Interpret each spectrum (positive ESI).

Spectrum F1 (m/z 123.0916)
large, 40-100%: m/z 123.0916 [C7H11N2+ (precursor)]
small, 0-10%: m/z 82.0652 [C5H8N+ (C2H3N lost)],83.0604 [C4H7N2+ (C3H4 lost)],64.9275,67.0547 [C5H7+ (C2H4N2 lost)],55.0548 [C4H7+ (C3H4N2 lost)]
Which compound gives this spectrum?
Composition C7H11N2+; not identified further. Confidence 0.99. It comes off at 11.7 min.

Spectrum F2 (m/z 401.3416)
large, 40-100%: m/z 401.3413 [C27H45O2+ (precursor)]
medium, 10-40%: m/z 81.0700 [C6H9+],95.0855 [C7H11+],383.3331,87.0263,351.2710,109.1015 [C8H13+],67.0546 [C5H7+],147.1164,193.1224 [C12H17O2+]
small, 0-10%: m/z 83.0856 [C6H11+],121.1012,119.0857 [C9H11+],97.1012 [C7H13+],69.0700 [C5H9+],57.0703 [C4H9+],93.0700 [C7H9+],369.2825,135.1166,107.0857 [C8H11+],133.1013,109.0645 [C7H9O+],159.1169 [C12H15+],175.1126 [C12H15O+],145.1014,365.3214 [C27H41+ (2 H2O lost)],157.1015 [C12H13+],175.1476 [C13H19+]
Identity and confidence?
Composition C27H45O2+; not identified further. Confidence 1.00. It comes off at 8.6 min.
Candidates for C27H44O2 [M+H]+, with the chance of each: alfacalcidol, C=C1C(=CC=C2CCCC3(C)C2CCC3C(C)CCCC(C)C)CC(O)CC1O, p=0.20 | 5alpha-Cholestane-3,6-dione, CC(C)CCCC(C)C1CCC2C3CC(=O)C4CC(=O)CCC4(C)C3CCC12C, p=0.08 | CC(C)CCCC(C)C1CCC2C3C(C=O)=C4CC(O)CCC4(C)C3CCC12C, p=0.08 | CC(C)CCCC(C)C1CCC2C3=C(C(=O)CC21C)C1(C)CCC(O)CC1CC3, p=0.08 | other, p=0.56

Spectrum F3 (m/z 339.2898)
large, 40-100%: m/z 95.0855 [C7H11+],81.0701 [C6H9+]
medium, 10-40%: m/z 109.1012 [C8H13+],57.0704 [C4H9+],67.0546 [C5H7+],83.0857 [C6H11+],69.0702 [C5H9+],71.0858 [C5H11+],85.1013 [C6H13+],97.1012 [C7H13+],321.3152,169.1587 [C11H21O+ (C10H18O2 lost)],121.1012,197.1900 [C13H25O+ (C8H14O2 lost)],55.0547 [C4H7+],123.1168 [C9H15+],93.0699 [C7H9+],137.1325 [C10H17+],57.0340 [C3H5O+],107.0855 [C8H11+]
small, 0-10%: m/z 149.1325 [C11H17+ (C10H22O3 lost)],135.1168,303.3043,163.1482 [C12H19+ (C9H20O3 lost)],79.0544 [C6H7+],181.1586 [C12H21O+ (C9H18O2 lost)],55.0184 [C3H3O+],307.2633 [C20H35O2+ (CH4O lost)]
Identity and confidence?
Likely formula C21H40O4 ([M+H-H2O]+, ion C21H39O3+). Confidence 0.95. It comes off at 8.5 min.

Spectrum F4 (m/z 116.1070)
large, 40-100%: m/z 74.0967 [C4H12N+ (C2H2O lost)],116.1071 [C6H14NO+ (precursor)]
small, 0-10%: m/z 70.0655 [C4H8N+ (C2H6O lost)],74.0605 [C3H8NO+ (C3H6 lost)]
Best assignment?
Composition C6H14NO+; not identified further. Confidence 1.00. It comes off at 9.5 min.

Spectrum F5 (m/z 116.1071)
large, 40-100%: m/z 74.0967 [C4H12N+ (C2H2O lost)],116.1070 [C6H14NO+ (precursor)]
medium, 10-40%: m/z 74.0603 [C3H8NO+ (C3H6 lost)]
Which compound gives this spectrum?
Composition C6H14NO+; not identified further. Class: Carboxylic acids and derivatives. Confidence 1.00. It comes off at 10.8 min.

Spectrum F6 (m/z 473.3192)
large, 40-100%: m/z 361.1930 [C21H30O3P+ (C8H16 lost)],305.1303 [C17H22O3P+ (C12H24 lost)]
medium, 10-40%: m/z 417.2554 [C25H38O3P+ (C4H8 lost)],249.0676 [C13H14O3P+]
small, 0-10%: m/z 57.0704 [C4H9+]
Annotation?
Likely formula C29H45O3P ([M+H]+, ion C29H46O3P+). Class: Benzene and substituted derivatives. Confidence 0.92. It comes off at 9.1 min.
Candidates for C29H45O3P [M+H]+, with the chance of each: CC(C)(C)c1ccc(OP(C)(=O)Oc2ccc(C(C)(C)C)cc2C(C)(C)C)c(C(C)(C)C)c1, p=0.25 | bis(2,4-ditert-butylphenyl) methyl phosphite, COP(Oc1ccc(C(C)(C)C)cc1C(C)(C)C)Oc1ccc(C(C)(C)C)cc1C(C)(C)C, p=0.14 | Cc1cc(C(C)(C)C)c(OP(O)Oc2ccc(C(C)(C)C)cc2C(C)(C)C)c(C(C)(C)C)c1, p=0.11 | other, p=0.50

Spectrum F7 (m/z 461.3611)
large, 40-100%: m/z 461.3646 [C29H49O4+ (precursor)]
medium, 10-40%: m/z 121.0649 [C8H9O+],139.0752 [C8H11O2+]
small, 0-10%: m/z 127.0750 [C7H11O2+],443.3511 [C29H47O3+ (H2O lost)],81.0700 [C6H9+],69.0702 [C5H9+],83.0858 [C6H11+],109.1011 [C8H13+],93.0701 [C7H9+],121.1012,95.0859 [C7H11+],133.1010,177.1627,345.3174,149.0961 [C10H13O+],251.2050,451.7962,123.1176 [C9H15+],235.1324 [C14H19O3+],71.0860 [C5H11+],67.0545 [C5H7+],51.9291
What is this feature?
Composition C29H49O4+; not identified further. Confidence 0.98. It comes off at 8.9 min.

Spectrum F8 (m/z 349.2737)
large, 40-100%: m/z 349.2738 [C22H37O3+ (precursor)],179.1430 [C12H19O+ (C10H18O2 lost)]
medium, 10-40%: m/z 123.0806 [C8H11O+],95.0855 [C7H11+],293.2106 [C18H29O3+ (C4H8 lost)]
small, 0-10%: m/z 331.2627 [C22H35O2+ (H2O lost)],81.0701 [C6H9+],151.1111 [C10H15O+ (C12H22O2 lost)],121.1011,109.1013 [C8H13+],191.1118,55.0547 [C4H7+]
Identity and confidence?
Composition C22H37O3+; not identified further. Confidence 0.99. It comes off at 8.8 min.

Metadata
Source given for the study: environmental samples
Instrument: Q Exactive
Method: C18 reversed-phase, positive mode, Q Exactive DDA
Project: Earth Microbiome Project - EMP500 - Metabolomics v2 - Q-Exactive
